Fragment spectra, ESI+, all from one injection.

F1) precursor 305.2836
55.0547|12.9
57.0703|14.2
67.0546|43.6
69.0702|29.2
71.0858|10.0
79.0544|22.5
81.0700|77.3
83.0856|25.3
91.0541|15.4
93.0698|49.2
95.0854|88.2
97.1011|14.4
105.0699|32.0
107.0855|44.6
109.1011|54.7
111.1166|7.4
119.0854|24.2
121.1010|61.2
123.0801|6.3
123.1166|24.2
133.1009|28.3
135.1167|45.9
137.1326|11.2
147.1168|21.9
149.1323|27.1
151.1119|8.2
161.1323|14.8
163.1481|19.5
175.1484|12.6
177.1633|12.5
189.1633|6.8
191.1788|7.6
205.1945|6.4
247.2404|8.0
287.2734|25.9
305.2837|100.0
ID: Composition C21H37O+; not identified further. Retention time: 6.4 min.
Peaks: 305.2837: C21H37O+ precursor | 287.2734: C21H35+ (loss of H2O) | 205.1945: C15H25+ (loss of C6H12O) | 191.1788: C14H23+ (loss of C7H14O) | 189.1633: C14H21+ (loss of C7H16O) | 177.1633: C13H21+ (loss of C8H16O) | 175.1484: C13H19+ (loss of C8H18O) | 163.1481: C12H19+ (loss of C9H18O) | 161.1323: C12H17+ (loss of C9H20O) | 151.1119: C10H15O+ (loss of C11H22) | 149.1323: C11H17+ (loss of C10H20O) | 147.1168: C11H15+ (loss of C10H22O) | 137.1326: C10H17+ (loss of C11H20O) | 135.1167: C10H15+ (loss of C11H22O) | 133.1009: C10H13+ (loss of C11H24O) | 123.1166: C9H15+ (loss of C12H22O) | 123.0801: C8H11O+ (loss of C13H26) | 119.0854: C9H11+ (loss of C12H26O) | 111.1166: C8H15+ (loss of C13H22O) | 109.1011: C8H13+ (loss of C13H24O) | 107.0855: C8H11+ (loss of C13H26O) | 105.0699: C8H9+ | 97.1011: C7H13+ | 95.0854: C7H11+ | 93.0698: C7H9+ | 91.0541: C7H7+ | 83.0856: C6H11+ | 81.0700: C6H9+ | 79.0544: C6H7+ | 71.0858: C5H11+ | 69.0702: C5H9+ | 67.0546: C5H7+ | 57.0703: C4H9+ | 55.0547: C4H7+

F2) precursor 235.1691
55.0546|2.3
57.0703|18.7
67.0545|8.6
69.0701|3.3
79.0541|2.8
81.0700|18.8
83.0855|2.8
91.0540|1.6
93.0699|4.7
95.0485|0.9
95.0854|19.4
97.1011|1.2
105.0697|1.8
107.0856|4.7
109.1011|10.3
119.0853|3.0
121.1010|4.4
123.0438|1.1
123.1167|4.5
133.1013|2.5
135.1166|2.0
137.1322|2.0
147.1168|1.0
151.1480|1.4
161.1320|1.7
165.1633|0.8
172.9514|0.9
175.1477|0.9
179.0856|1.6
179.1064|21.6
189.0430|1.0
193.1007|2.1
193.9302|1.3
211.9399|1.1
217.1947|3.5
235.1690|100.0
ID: Likely formula C15H22O2 ([M+H]+, ion C15H23O2+). Retention time: 6.4 min.
Candidates for C15H22O2 [M+H]+, with the chance of each: 3,5-Ditert-butyl-4-hydroxybenzaldehyde, CC(C)(C)c1cc(C=O)cc(C(C)(C)C)c1O, p=22% | 3,5-Di-tert-butylsalicylaldehyde, CC(C)(C)c1cc(C=O)c(O)c(C(C)(C)C)c1, p=13% | 3,5-Di-tert-butylbenzoic acid, CC(C)(C)c1cc(C(=O)O)cc(C(C)(C)C)c1, p=4% | something else, p=61%
Peaks: 235.1690: C15H23O2+ precursor | 179.1064: C11H15O2+ (loss of C4H8) | 175.1477: C13H19+ (loss of C2H4O2) | 161.1320: C12H17+ (loss of C3H6O2) | 151.1480: C11H19+ (loss of C4H4O2) | 147.1168: C11H15+ (loss of C4H8O2) | 137.1322: C10H17+ (loss of C5H6O2) | 135.1166: C10H15+ (loss of C5H8O2) | 133.1013: C10H13+ (loss of C5H10O2) | 123.1167: C9H15+ (loss of C6H8O2) | 123.0438: C7H7O2+ (loss of C8H16) | 119.0853: C9H11+ (loss of C6H12O2) | 109.1011: C8H13+ (loss of C7H10O2) | 107.0856: C8H11+ (loss of C7H12O2) | 105.0697: C8H9+ (loss of C7H14O2) | 97.1011: C7H13+ (loss of C8H10O2) | 95.0854: C7H11+ (loss of C8H12O2) | 93.0699: C7H9+ (loss of C8H14O2) | 91.0540: C7H7+ (loss of C8H16O2) | 83.0855: C6H11+ (loss of C9H12O2) | 81.0700: C6H9+ (loss of C9H14O2) | 79.0541: C6H7+ (loss of C9H16O2) | 69.0701: C5H9+ (loss of C10H14O2) | 67.0545: C5H7+ (loss of C10H16O2) | 57.0703: C4H9+ (loss of C11H14O2) | 55.0546: C4H7+ (loss of C11H16O2)

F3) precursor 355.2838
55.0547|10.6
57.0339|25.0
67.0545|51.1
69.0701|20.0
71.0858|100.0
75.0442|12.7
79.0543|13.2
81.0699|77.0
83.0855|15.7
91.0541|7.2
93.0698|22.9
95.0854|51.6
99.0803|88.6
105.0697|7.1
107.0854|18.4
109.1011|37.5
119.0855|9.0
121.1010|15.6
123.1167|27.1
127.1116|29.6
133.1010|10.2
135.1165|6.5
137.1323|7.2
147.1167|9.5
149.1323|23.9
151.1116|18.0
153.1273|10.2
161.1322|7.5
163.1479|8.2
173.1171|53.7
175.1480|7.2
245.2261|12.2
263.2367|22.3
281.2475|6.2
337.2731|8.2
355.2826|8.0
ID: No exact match. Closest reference: MG 18:1 ([M+H-H2O]+ 339.2894), shifted by +15.9949 (+O). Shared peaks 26, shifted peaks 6. That gives C21H39O4+. The formula is firmer than the structure. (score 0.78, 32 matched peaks). Retention time: 6.3 min.
Peaks: 355.2826: C21H39O4+ precursor | 337.2731: C21H37O3+ (loss of H2O) | 281.2475: C18H33O2+ (loss of C3H6O2) | 263.2367: C18H31O+ (loss of C3H8O3) | 163.1479: C12H19+ (loss of C9H20O4) | 153.1273: C10H17O+ | 151.1116: C10H15O+ | 149.1323: C11H17+ | 137.1323: C10H17+ | 135.1165: C10H15+ | 133.1010: C10H13+ | 127.1116: C8H15O+ | 123.1167: C9H15+ | 109.1011: C8H13+ | 107.0854: C8H11+ | 105.0697: C8H9+ | 99.0803: C6H11O+ | 95.0854: C7H11+ | 93.0698: C7H9+ | 91.0541: C7H7+ | 83.0855: C6H11+ | 81.0699: C6H9+ | 79.0543: C6H7+ | 71.0858: C5H11+ | 69.0701: C5H9+ | 67.0545: C5H7+ | 57.0339: C3H5O+ | 55.0547: C4H7+

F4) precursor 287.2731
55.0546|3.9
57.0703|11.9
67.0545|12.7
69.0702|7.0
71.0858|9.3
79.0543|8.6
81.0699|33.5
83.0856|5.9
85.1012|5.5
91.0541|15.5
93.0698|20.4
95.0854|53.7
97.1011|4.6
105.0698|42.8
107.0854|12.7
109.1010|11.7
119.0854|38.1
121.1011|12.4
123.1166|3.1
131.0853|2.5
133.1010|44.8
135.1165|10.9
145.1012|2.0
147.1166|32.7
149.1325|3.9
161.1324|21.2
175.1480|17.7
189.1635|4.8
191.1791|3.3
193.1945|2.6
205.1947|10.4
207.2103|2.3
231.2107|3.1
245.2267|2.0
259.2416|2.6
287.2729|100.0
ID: Composition C21H35+; not identified further. Retention time: 6.4 min.
Peaks: 287.2729: C21H35+ precursor | 259.2416: C19H31+ (loss of C2H4) | 231.2107: C17H27+ (loss of C4H8) | 207.2103: C15H27+ (loss of C6H8) | 205.1947: C15H25+ (loss of C6H10) | 193.1945: C14H25+ (loss of C7H10) | 191.1791: C14H23+ (loss of C7H12) | 189.1635: C14H21+ (loss of C7H14) | 175.1480: C13H19+ (loss of C8H16) | 161.1324: C12H17+ (loss of C9H18) | 149.1325: C11H17+ (loss of C10H18) | 147.1166: C11H15+ (loss of C10H20) | 135.1165: C10H15+ (loss of C11H20) | 133.1010: C10H13+ (loss of C11H22) | 131.0853: C10H11+ (loss of C11H24) | 123.1166: C9H15+ (loss of C12H20) | 119.0854: C9H11+ (loss of C12H24) | 109.1010: C8H13+ (loss of C13H22) | 107.0854: C8H11+ (loss of C13H24) | 105.0698: C8H9+ (loss of C13H26) | 97.1011: C7H13+ (loss of C14H22) | 95.0854: C7H11+ (loss of C14H24) | 93.0698: C7H9+ (loss of C14H26) | 91.0541: C7H7+ (loss of C14H28) | 85.1012: C6H13+ | 83.0856: C6H11+ | 81.0699: C6H9+ | 79.0543: C6H7+ | 71.0858: C5H11+ | 69.0702: C5H9+ | 67.0545: C5H7+ | 57.0703: C4H9+ | 55.0546: C4H7+

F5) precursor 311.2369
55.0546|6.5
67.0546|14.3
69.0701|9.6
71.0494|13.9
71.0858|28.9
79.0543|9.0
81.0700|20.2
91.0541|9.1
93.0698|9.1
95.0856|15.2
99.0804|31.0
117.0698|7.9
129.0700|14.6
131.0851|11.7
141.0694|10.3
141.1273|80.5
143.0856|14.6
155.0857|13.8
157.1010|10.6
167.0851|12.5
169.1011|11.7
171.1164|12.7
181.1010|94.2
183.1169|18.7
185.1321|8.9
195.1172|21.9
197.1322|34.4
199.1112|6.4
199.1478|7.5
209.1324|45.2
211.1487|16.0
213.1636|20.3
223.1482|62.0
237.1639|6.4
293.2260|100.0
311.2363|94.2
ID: Composition C22H31O+; not identified further. Retention time: 6.3 min.
Peaks: 311.2363: C22H31O+ precursor | 293.2260: C22H29+ (loss of H2O) | 237.1639: C18H21+ (loss of C4H10O) | 223.1482: C17H19+ (loss of C5H12O) | 213.1636: C16H21+ (loss of C6H10O) | 211.1487: C16H19+ (loss of C6H12O) | 209.1324: C16H17+ (loss of C6H14O) | 199.1478: C15H19+ (loss of C7H12O) | 199.1112: C14H15O+ (loss of C8H16) | 197.1322: C15H17+ (loss of C7H14O) | 195.1172: C15H15+ (loss of C7H16O) | 185.1321: C14H17+ (loss of C8H14O) | 183.1169: C14H15+ (loss of C8H16O) | 181.1010: C14H13+ (loss of C8H18O) | 171.1164: C13H15+ (loss of C9H16O) | 169.1011: C13H13+ (loss of C9H18O) | 167.0851: C13H11+ (loss of C9H20O) | 157.1010: C12H13+ (loss of C10H18O) | 155.0857: C12H11+ (loss of C10H20O) | 143.0856: C11H11+ (loss of C11H20O) | 141.1273: C9H17O+ (loss of C13H14) | 141.0694: C11H9+ (loss of C11H22O) | 131.0851: C10H11+ (loss of C12H20O) | 129.0700: C10H9+ (loss of C12H22O) | 117.0698: C9H9+ (loss of C13H22O) | 99.0804: C6H11O+ | 95.0856: C7H11+ | 93.0698: C7H9+ | 91.0541: C7H7+ | 81.0700: C6H9+ | 79.0543: C6H7+ | 71.0858: C5H11+ | 71.0494: C4H7O+ | 69.0701: C5H9+ | 67.0546: C5H7+ | 55.0546: C4H7+

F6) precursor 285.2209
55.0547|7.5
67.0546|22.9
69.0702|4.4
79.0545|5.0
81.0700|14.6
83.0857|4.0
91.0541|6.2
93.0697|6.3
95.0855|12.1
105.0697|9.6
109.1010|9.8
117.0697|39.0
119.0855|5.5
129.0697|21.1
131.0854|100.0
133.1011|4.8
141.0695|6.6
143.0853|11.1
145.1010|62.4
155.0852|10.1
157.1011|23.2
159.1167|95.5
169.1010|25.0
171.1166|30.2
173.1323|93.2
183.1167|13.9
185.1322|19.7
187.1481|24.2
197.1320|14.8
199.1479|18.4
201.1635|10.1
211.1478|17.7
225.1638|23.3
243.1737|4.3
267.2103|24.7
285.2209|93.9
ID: Composition C20H29O+; not identified further. Retention time: 6.4 min.
Peaks: 285.2209: C20H29O+ precursor | 267.2103: C20H27+ (loss of H2O) | 243.1737: C17H23O+ (loss of C3H6) | 225.1638: C17H21+ (loss of C3H8O) | 211.1478: C16H19+ (loss of C4H10O) | 201.1635: C15H21+ (loss of C5H8O) | 199.1479: C15H19+ (loss of C5H10O) | 197.1320: C15H17+ (loss of C5H12O) | 187.1481: C14H19+ (loss of C6H10O) | 185.1322: C14H17+ (loss of C6H12O) | 183.1167: C14H15+ (loss of C6H14O) | 173.1323: C13H17+ (loss of C7H12O) | 171.1166: C13H15+ (loss of C7H14O) | 169.1010: C13H13+ (loss of C7H16O) | 159.1167: C12H15+ (loss of C8H14O) | 157.1011: C12H13+ (loss of C8H16O) | 155.0852: C12H11+ (loss of C8H18O) | 145.1010: C11H13+ (loss of C9H16O) | 143.0853: C11H11+ (loss of C9H18O) | 141.0695: C11H9+ (loss of C9H20O) | 133.1011: C10H13+ (loss of C10H16O) | 131.0854: C10H11+ (loss of C10H18O) | 129.0697: C10H9+ (loss of C10H20O) | 119.0855: C9H11+ (loss of C11H18O) | 117.0697: C9H9+ (loss of C11H20O) | 109.1010: C8H13+ (loss of C12H16O) | 105.0697: C8H9+ (loss of C12H20O) | 95.0855: C7H11+ (loss of C13H18O) | 93.0697: C7H9+ (loss of C13H20O) | 91.0541: C7H7+ (loss of C13H22O) | 83.0857: C6H11+ | 81.0700: C6H9+ | 79.0545: C6H7+ | 69.0702: C5H9+ | 67.0546: C5H7+ | 55.0547: C4H7+

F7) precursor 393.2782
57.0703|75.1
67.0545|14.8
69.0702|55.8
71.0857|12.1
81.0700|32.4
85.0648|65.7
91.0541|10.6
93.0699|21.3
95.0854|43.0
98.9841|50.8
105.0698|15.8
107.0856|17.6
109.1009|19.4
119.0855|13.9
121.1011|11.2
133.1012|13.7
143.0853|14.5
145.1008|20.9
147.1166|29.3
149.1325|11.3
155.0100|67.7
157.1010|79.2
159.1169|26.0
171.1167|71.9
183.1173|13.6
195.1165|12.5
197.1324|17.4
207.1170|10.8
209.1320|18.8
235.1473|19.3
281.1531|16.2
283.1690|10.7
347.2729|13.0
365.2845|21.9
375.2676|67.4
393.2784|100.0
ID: Precursor ion composition C27H37O2+; no structure assigned. Retention time: 6.3 min.
Peaks: 393.2784: C27H37O2+ precursor | 375.2676: C27H35O+ (loss of H2O) | 365.2845: C26H37O+ (loss of CO) | 347.2729: C26H35+ (loss of CH2O2) | 283.1690: C19H23O2+ (loss of C8H14) | 281.1531: C19H21O2+ (loss of C8H16) | 235.1473: C18H19+ (loss of C9H18O2) | 209.1320: C16H17+ (loss of C11H20O2) | 207.1170: C16H15+ (loss of C11H22O2) | 197.1324: C15H17+ (loss of C12H20O2) | 195.1165: C15H15+ (loss of C12H22O2) | 183.1173: C14H15+ | 171.1167: C13H15+ | 159.1169: C12H15+ | 157.1010: C12H13+ | 149.1325: C11H17+ | 147.1166: C11H15+ | 145.1008: C11H13+ | 143.0853: C11H11+ | 133.1012: C10H13+ | 119.0855: C9H11+ | 109.1009: C8H13+ | 107.0856: C8H11+ | 105.0698: C8H9+ | 95.0854: C7H11+ | 93.0699: C7H9+ | 91.0541: C7H7+ | 85.0648: C5H9O+ | 81.0700: C6H9+ | 71.0857: C5H11+ | 69.0702: C5H9+ | 67.0545: C5H7+ | 57.0703: C4H9+

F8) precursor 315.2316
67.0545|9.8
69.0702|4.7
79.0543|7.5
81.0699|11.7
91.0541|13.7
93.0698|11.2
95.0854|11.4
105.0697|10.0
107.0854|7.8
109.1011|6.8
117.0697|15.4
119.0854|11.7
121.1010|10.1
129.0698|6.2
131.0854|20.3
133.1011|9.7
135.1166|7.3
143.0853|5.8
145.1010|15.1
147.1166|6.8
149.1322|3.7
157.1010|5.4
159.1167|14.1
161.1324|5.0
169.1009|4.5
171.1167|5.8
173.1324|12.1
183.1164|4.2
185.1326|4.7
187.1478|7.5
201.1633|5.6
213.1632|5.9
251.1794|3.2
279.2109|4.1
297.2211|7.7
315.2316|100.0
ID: Composition C21H31O2+; not identified further. Retention time: 6.4 min.
Peaks: 315.2316: C21H31O2+ precursor | 297.2211: C21H29O+ (loss of H2O) | 279.2109: C21H27+ (loss of 2 H2O) | 251.1794: C19H23+ (loss of C2H8O2) | 213.1632: C16H21+ (loss of C5H10O2) | 201.1633: C15H21+ (loss of C6H10O2) | 187.1478: C14H19+ (loss of C7H12O2) | 185.1326: C14H17+ (loss of C7H14O2) | 183.1164: C14H15+ (loss of C7H16O2) | 173.1324: C13H17+ (loss of C8H14O2) | 171.1167: C13H15+ (loss of C8H16O2) | 169.1009: C13H13+ (loss of C8H18O2) | 161.1324: C12H17+ (loss of C9H14O2) | 159.1167: C12H15+ (loss of C9H16O2) | 157.1010: C12H13+ (loss of C9H18O2) | 149.1322: C11H17+ (loss of C10H14O2) | 147.1166: C11H15+ (loss of C10H16O2) | 145.1010: C11H13+ (loss of C10H18O2) | 143.0853: C11H11+ (loss of C10H20O2) | 135.1166: C10H15+ (loss of C11H16O2) | 133.1011: C10H13+ (loss of C11H18O2) | 131.0854: C10H11+ (loss of C11H20O2) | 129.0698: C10H9+ (loss of C11H22O2) | 119.0854: C9H11+ (loss of C12H20O2) | 117.0697: C9H9+ (loss of C12H22O2) | 109.1011: C8H13+ | 107.0854: C8H11+ | 105.0697: C8H9+ | 95.0854: C7H11+ | 93.0698: C7H9+ | 91.0541: C7H7+ | 81.0699: C6H9+ | 79.0543: C6H7+ | 69.0702: C5H9+ | 67.0545: C5H7+

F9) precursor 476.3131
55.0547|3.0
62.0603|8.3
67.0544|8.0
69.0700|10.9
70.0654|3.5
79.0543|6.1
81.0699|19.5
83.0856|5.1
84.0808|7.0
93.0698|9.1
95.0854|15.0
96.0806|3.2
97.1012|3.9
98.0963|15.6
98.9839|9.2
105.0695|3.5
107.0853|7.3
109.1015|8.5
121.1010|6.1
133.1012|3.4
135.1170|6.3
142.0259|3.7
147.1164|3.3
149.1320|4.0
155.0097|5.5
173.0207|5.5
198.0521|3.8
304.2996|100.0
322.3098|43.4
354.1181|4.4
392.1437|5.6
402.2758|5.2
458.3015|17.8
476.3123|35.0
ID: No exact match. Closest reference: LPE O-18:2 ([M+H]+ 464.3136), shifted by +12.0000 (+C). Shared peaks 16, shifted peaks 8. Ion C24H47NO6P+, neutral C24H46NO6P. The scaffold is a hypothesis. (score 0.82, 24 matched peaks). Retention time: 6.3 min.
Peaks: 476.3123: C24H47NO6P+ precursor | 458.3015: C24H45NO5P+ (loss of H2O) | 402.2758: C21H41NO4P+ (loss of C3H6O2) | 322.3098: C21H40NO+ (loss of C3H7O5P) | 304.2996: C21H38N+ (loss of C3H9O6P) | 173.0207: C3H10O6P+ | 155.0097: C3H8O5P+ | 149.1320: C11H17+ | 147.1164: C11H15+ | 142.0259: C2H9NO4P+ | 135.1170: C10H15+ | 133.1012: C10H13+ | 109.1015: C8H13+ | 107.0853: C8H11+ | 105.0695: C8H9+ | 98.9839: H4O4P+ | 97.1012: C7H13+ | 96.0806: C6H10N+ | 95.0854: C7H11+ | 93.0698: C7H9+ | 84.0808: C5H10N+ | 83.0856: C6H11+ | 81.0699: C6H9+ | 79.0543: C6H7+ | 70.0654: C4H8N+

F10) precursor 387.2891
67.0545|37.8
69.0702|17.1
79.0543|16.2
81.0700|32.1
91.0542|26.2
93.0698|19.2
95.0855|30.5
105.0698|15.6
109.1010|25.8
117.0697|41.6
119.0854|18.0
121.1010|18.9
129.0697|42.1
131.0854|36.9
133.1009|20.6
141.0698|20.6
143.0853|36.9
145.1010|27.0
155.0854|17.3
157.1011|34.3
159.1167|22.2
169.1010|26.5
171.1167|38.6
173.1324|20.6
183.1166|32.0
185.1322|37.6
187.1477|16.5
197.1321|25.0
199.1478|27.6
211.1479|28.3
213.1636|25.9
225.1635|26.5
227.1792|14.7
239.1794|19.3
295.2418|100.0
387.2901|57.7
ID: Composition C25H39O3+; not identified further. Class: Glycerolipids. Retention time: 6.3 min.
Peaks: 387.2901: C25H39O3+ precursor | 295.2418: C22H31+ (loss of C3H8O3) | 239.1794: C18H23+ (loss of C7H16O3) | 227.1792: C17H23+ (loss of C8H16O3) | 225.1635: C17H21+ (loss of C8H18O3) | 213.1636: C16H21+ (loss of C9H18O3) | 211.1479: C16H19+ (loss of C9H20O3) | 199.1478: C15H19+ (loss of C10H20O3) | 197.1321: C15H17+ (loss of C10H22O3) | 187.1477: C14H19+ | 185.1322: C14H17+ | 183.1166: C14H15+ | 173.1324: C13H17+ | 171.1167: C13H15+ | 169.1010: C13H13+ | 159.1167: C12H15+ | 157.1011: C12H13+ | 155.0854: C12H11+ | 145.1010: C11H13+ | 143.0853: C11H11+ | 141.0698: C11H9+ | 133.1009: C10H13+ | 131.0854: C10H11+ | 129.0697: C10H9+ | 119.0854: C9H11+ | 117.0697: C9H9+ | 109.1010: C8H13+ | 105.0698: C8H9+ | 95.0855: C7H11+ | 93.0698: C7H9+ | 91.0542: C7H7+ | 81.0700: C6H9+ | 79.0543: C6H7+ | 69.0702: C5H9+ | 67.0545: C5H7+

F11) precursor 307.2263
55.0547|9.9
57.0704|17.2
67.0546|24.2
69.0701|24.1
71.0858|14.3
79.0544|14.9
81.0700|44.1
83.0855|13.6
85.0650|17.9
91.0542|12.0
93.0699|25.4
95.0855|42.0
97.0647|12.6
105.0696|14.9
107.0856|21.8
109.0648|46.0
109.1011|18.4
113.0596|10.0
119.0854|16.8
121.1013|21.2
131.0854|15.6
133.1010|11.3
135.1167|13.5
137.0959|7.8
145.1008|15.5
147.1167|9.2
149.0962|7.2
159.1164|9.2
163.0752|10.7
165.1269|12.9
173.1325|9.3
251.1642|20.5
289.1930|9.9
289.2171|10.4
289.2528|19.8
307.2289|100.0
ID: Not annotated. Retention time: 6.3 min.

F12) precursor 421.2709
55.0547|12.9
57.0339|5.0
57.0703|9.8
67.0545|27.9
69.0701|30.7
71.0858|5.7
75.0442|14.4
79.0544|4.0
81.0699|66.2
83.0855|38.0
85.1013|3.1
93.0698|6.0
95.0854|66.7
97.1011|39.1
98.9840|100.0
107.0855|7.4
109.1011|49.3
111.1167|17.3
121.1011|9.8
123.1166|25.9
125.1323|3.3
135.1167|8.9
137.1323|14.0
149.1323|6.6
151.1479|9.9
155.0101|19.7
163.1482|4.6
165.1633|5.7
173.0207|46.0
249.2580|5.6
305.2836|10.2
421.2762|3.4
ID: Best formula C21H41O6P as [M+H]+; not identified further. Retention time: 6.4 min.
Peaks: 249.2580: C18H33+ (loss of C3H9O6P) | 173.0207: C3H10O6P+ | 165.1633: C12H21+ | 163.1482: C12H19+ | 155.0101: C3H8O5P+ | 151.1479: C11H19+ | 149.1323: C11H17+ | 137.1323: C10H17+ | 135.1167: C10H15+ | 123.1166: C9H15+ | 111.1167: C8H15+ | 109.1011: C8H13+ | 107.0855: C8H11+ | 98.9840: H4O4P+ | 97.1011: C7H13+ | 95.0854: C7H11+ | 93.0698: C7H9+ | 83.0855: C6H11+ | 81.0699: C6H9+ | 79.0544: C6H7+ | 75.0442: C3H7O2+ | 71.0858: C5H11+ | 69.0701: C5H9+ | 67.0545: C5H7+ | 57.0703: C4H9+ | 57.0339: C3H5O+ | 55.0547: C4H7+

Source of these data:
Source given for the study: environmental samples
Mass spectrometer: Q Exactive
Method: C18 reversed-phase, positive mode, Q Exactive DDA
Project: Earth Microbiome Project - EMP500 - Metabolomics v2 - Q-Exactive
